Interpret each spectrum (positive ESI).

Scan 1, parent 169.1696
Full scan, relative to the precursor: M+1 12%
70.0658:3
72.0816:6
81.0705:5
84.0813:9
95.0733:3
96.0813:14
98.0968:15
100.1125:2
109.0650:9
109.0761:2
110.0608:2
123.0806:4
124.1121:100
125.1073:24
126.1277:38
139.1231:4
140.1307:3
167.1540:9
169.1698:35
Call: C10H21N2+; most likely C10H20N2 as [M+H]+. No structure assigned. Retention 4.8 min. Energy setting: 40.
Fragment ions: 72.0816 C4H10N+ (loss of C6H11N); 81.0705 C6H9+ (loss of C4H12N2); 84.0813 C5H10N+ (loss of C5H11N); 96.0813 C6H10N+ (loss of C4H11N); 98.0968 C6H12N+ (loss of C4H9N); 124.1121 C8H14N+ (loss of C2H7N); 125.1073 C7H13N2+ (loss of C3H8); 126.1277 C8H16N+ (loss of C2H5N); 139.1231 C8H15N2+ (loss of C2H6); 169.1698 C10H21N2+ (precursor)

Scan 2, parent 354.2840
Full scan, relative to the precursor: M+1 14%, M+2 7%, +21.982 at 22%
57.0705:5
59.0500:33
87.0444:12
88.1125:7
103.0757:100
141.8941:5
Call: C17H40NO6+; most likely C17H36O6 as [M+NH4]+. No structure assigned. Class: Organooxygen compounds. Retention 4.9 min. Energy setting: 40.
Ranked candidates for C17H36O6 [M+NH4]+: CCCCOCCOCCOCOCCOCCOCCCC: 0.28; something else: 0.72
Fragment ions: 57.0705 C4H9+; 59.0500 C3H7O+; 87.0444 C4H7O2+; 103.0757 C5H11O2+

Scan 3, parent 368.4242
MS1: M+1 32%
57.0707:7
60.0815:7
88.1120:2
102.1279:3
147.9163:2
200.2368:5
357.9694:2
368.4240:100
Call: Composition C25H54N+; not identified further. Class: Organonitrogen compounds. Retention 4.9 min. Energy setting: 40.
Fragment ions: 57.0707 C4H9+; 60.0815 C3H10N+; 88.1120 C5H14N+; 102.1279 C6H16N+; 200.2368 C13H30N+; 368.4240 C25H54N+ (precursor)

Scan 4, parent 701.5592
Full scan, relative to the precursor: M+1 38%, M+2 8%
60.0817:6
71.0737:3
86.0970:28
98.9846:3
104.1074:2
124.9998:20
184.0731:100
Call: [M+H]+ of SM 34:2;O2, C39H77N2O6P (rule-based lipid annotation). Retention 4.9 min. Energy setting: 40.
Fragment ions: 60.0817 C3H10N+; 86.0970 C5H12N+; 124.9998 C2H6O4P+; 184.0731 C5H15NO4P+

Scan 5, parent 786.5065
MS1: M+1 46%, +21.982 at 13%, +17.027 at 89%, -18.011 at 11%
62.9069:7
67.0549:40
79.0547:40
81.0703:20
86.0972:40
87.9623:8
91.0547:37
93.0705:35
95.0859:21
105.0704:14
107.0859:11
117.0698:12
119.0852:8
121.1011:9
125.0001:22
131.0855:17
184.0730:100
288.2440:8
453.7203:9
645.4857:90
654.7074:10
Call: Composition C45H73NO8P+; not identified further. Class: Glycerophospholipids. Retention 4.9 min. Energy setting: 40.
Fragment ions: 67.0549 C5H7+; 79.0547 C6H7+; 81.0703 C6H9+; 86.0972 C5H12N+; 91.0547 C7H7+; 93.0705 C7H9+; 95.0859 C7H11+; 105.0704 C8H9+; 107.0859 C8H11+; 117.0698 C9H9+; 119.0852 C9H11+; 121.1011 C9H13+; 125.0001 C2H6O4P+; 131.0855 C10H11+; 184.0730 C5H15NO4P+

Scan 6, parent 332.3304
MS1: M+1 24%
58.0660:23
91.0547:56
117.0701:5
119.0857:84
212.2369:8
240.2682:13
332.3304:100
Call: Ion formula probably C23H42N+. Retention 5.0 min. Energy setting: 40.
Ranked candidates for C23H42N [M]+: dodecyl-[(4-ethylphenyl)methyl]-dimethylazanium, CCCCCCCCCCCC[N+](C)(C)Cc1ccc(CC)cc1: 0.27; Benzyl-dimethyl-tetradecylammonium, CCCCCCCCCCCCCC[N+](C)(C)Cc1ccccc1: 0.08; dodecyl-dimethyl-(1-phenylpropan-2-yl)azanium, CCCCCCCCCCCC[N+](C)(C)C(C)Cc1ccccc1: 0.06; something else: 0.59
Fragment ions: 58.0660 C3H8N+; 91.0547 C7H7+; 117.0701 C9H9+; 119.0857 C9H11+; 212.2369 C14H30N+; 240.2682 C16H34N+ (loss of C7H8); 332.3304 C23H42N+ (precursor)

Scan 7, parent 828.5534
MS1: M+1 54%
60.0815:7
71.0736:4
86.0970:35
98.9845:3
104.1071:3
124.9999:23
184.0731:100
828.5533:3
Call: PC 40:9, C48H78NO8P, [M+H]+; phosphatidylcholine by its class-specific fragments. Retention 5.0 min. Energy setting: 40.
Fragment ions: 60.0815 C3H10N+; 86.0970 C5H12N+; 124.9999 C2H6O4P+; 184.0731 C5H15NO4P+; 828.5533 C48H79NO8P+ (precursor)

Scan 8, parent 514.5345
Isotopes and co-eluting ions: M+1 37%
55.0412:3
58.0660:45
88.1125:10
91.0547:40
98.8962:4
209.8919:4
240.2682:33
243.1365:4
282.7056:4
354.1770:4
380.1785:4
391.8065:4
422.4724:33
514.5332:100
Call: C36H68N+; most likely C36H68N as [M]+. No structure assigned. Class: Benzene and substituted derivatives. Retention 5.0 min. Energy setting: 40.
Ranked candidates for C36H68N [M]+: benzyl-methyl-di(tetradecyl)azanium, CCCCCCCCCCCCCC[N+](C)(CCCCCCCCCCCCCC)Cc1ccccc1: 0.30; CCCCCCCCCCCCCCCCCCCCCCCCCCC[N+](C)(C)Cc1ccccc1 (in silico): 0.04; CCCCCCCCCCCCCCC[N+](C)(CCCCCCCCCCCCC)Cc1ccccc1 (in silico): 0.04; something else: 0.62
Fragment ions: 58.0660 C3H8N+; 88.1125 C5H14N+; 91.0547 C7H7+; 240.2682 C16H34N+; 422.4724 C29H60N+ (loss of C7H8); 514.5332 C36H68N+ (precursor)

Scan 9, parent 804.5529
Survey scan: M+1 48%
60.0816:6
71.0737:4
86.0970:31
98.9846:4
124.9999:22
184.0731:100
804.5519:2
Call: Lipid: PC 38:7 (C46H78NO8P, [M+H]+). Retention 5.0 min. Energy setting: 40.
Fragment ions: 60.0816 C3H10N+; 86.0970 C5H12N+; 98.9846 H4O4P+; 124.9999 C2H6O4P+; 184.0731 C5H15NO4P+; 804.5519 C46H79NO8P+ (precursor)

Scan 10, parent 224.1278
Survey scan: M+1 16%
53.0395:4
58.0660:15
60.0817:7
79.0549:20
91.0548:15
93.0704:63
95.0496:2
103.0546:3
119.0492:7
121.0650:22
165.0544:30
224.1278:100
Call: Composition C12H18NO3+; not identified further. Retention 5.0 min. Energy setting: 40.
Ranked candidates for C12H18NO3 [M]+: tyrosine betaine, C[N+](C)(C)C(Cc1ccc(O)cc1)C(=O)O: 0.10; C[N+](C)(C)CC(OC(=O)O)c1ccccc1 (in silico): 0.05; something else: 0.85
Fragment ions: 53.0395 C4H5+; 58.0660 C3H8N+; 60.0817 C3H10N+; 79.0549 C6H7+; 91.0548 C7H7+; 93.0704 C7H9+; 103.0546 C8H7+; 119.0492 C8H7O+; 121.0650 C8H9O+; 165.0544 C9H9O3+ (loss of C3H9N); 224.1278 C12H18NO3+ (precursor)

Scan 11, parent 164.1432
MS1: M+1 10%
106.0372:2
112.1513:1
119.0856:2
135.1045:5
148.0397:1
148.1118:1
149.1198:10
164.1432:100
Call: Composition C11H18N+; not identified further. May be an in-source fragment. Retention 5.0 min. Energy setting: 40.
Fragment ions: 119.0856 C9H11+ (loss of C2H7N); 135.1045 C9H13N+•; 148.1118 C10H14N+ (loss of CH4); 149.1198 C10H15N+•; 164.1432 C11H18N+ (precursor)

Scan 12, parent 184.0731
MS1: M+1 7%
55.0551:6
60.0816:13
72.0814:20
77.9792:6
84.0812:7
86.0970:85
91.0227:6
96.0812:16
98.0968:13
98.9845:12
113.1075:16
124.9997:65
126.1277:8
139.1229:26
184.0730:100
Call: Composition C5H15NO4P+; not identified further. Class: Organonitrogen compounds. May be an in-source fragment. Retention 5.0 min. Energy setting: 40.
Fragment ions: 55.0551 C4H7+; 60.0816 C3H10N+; 72.0814 C4H10N+; 84.0812 C5H10N+ (loss of H5O4P); 86.0970 C5H12N+ (loss of H3PO4); 98.9845 H4O4P+ (loss of C5H11N); 124.9997 C2H6O4P+ (loss of C3H9N); 184.0730 C5H15NO4P+ (precursor)

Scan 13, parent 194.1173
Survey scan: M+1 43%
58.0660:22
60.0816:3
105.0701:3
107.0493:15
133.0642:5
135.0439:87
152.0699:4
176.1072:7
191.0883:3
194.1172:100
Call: Not annotated. Retention 5.0 min. Energy setting: 40.

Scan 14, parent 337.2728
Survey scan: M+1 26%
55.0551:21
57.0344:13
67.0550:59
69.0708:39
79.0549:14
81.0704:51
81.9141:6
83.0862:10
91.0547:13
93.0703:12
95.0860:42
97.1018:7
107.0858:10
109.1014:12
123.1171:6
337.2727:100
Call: Composition C21H37O3+; not identified further. Retention 5.0 min. Energy setting: 40.
Fragment ions: 55.0551 C4H7+; 57.0344 C3H5O+; 67.0550 C5H7+; 69.0708 C5H9+; 79.0549 C6H7+; 81.0704 C6H9+; 83.0862 C6H11+; 91.0547 C7H7+; 93.0703 C7H9+; 95.0860 C7H11+; 97.1018 C7H13+; 107.0858 C8H11+; 109.1014 C8H13+; 123.1171 C9H15+; 337.2727 C21H37O3+ (precursor)

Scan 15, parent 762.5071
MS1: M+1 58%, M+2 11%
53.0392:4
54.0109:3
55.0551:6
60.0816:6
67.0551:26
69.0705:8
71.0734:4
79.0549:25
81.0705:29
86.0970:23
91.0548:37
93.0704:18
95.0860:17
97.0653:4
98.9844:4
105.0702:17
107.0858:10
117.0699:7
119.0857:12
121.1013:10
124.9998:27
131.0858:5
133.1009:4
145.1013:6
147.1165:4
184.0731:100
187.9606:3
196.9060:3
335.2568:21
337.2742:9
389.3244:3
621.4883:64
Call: Composition C43H73NO8P+; not identified further. Class: Glycerophospholipids. Retention 5.0 min. Energy setting: 40.
Fragment ions: 53.0392 C4H5+; 55.0551 C4H7+; 60.0816 C3H10N+; 67.0551 C5H7+; 69.0705 C5H9+; 79.0549 C6H7+; 81.0705 C6H9+; 86.0970 C5H12N+; 91.0548 C7H7+; 93.0704 C7H9+; 95.0860 C7H11+; 97.0653 C6H9O+; 98.9844 H4O4P+; 105.0702 C8H9+; 107.0858 C8H11+; 117.0699 C9H9+; 119.0857 C9H11+; 121.1013 C9H13+; 124.9998 C2H6O4P+; 131.0858 C10H11+; 133.1009 C10H13+; 145.1013 C11H13+; 184.0731 C5H15NO4P+; 337.2742 C21H37O3+

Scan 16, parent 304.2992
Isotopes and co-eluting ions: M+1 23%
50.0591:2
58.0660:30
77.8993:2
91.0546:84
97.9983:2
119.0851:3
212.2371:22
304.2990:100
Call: [M]+ of C21H38N: Benzododecinium, CCCCCCCCCCCC[N+](C)(C)Cc1ccccc1, or an isomer much like it. Class: Benzene and substituted derivatives. Retention 5.0 min. Energy setting: 40.
Ranked candidates for C21H38N [M]+: Benzododecinium, CCCCCCCCCCCC[N+](C)(C)Cc1ccccc1: 0.97; something else: 0.03
Fragment ions: 58.0660 C3H8N+; 91.0546 C7H7+; 212.2371 C14H30N+ (loss of C7H8); 304.2990 C21H38N+ (precursor)

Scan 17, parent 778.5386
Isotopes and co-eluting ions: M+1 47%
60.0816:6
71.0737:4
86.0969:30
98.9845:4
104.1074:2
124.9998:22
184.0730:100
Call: Fragments are those of a phosphatidylcholine. Mass fits PC 36:6, C44H76NO8P, as [M+H]+. Retention 5.1 min. Energy setting: 40.
Fragment ions: 60.0816 C3H10N+; 86.0969 C5H12N+; 124.9998 C2H6O4P+; 184.0730 C5H15NO4P+

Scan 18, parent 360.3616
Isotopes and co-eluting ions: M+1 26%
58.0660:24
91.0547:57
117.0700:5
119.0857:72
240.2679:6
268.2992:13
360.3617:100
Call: Composition C25H46N+; not identified further. Class: Benzene and substituted derivatives. Retention 5.1 min. Energy setting: 40.
Fragment ions: 58.0660 C3H8N+; 91.0547 C7H7+; 117.0700 C9H9+; 119.0857 C9H11+; 240.2679 C16H34N+; 268.2992 C18H38N+ (loss of C7H8); 360.3617 C25H46N+ (precursor)

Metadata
Organism: Mus musculus
Acquired on: Thermo Q Exactive Plus Orbitrap
Sample: method: positive ion mode, reversed phase C18; time: 3 days post-surgery; material: heart; genotype: Fgf21 floxed control (wild type); treatment: transverse aortic constriction; surgery: TAC
Title: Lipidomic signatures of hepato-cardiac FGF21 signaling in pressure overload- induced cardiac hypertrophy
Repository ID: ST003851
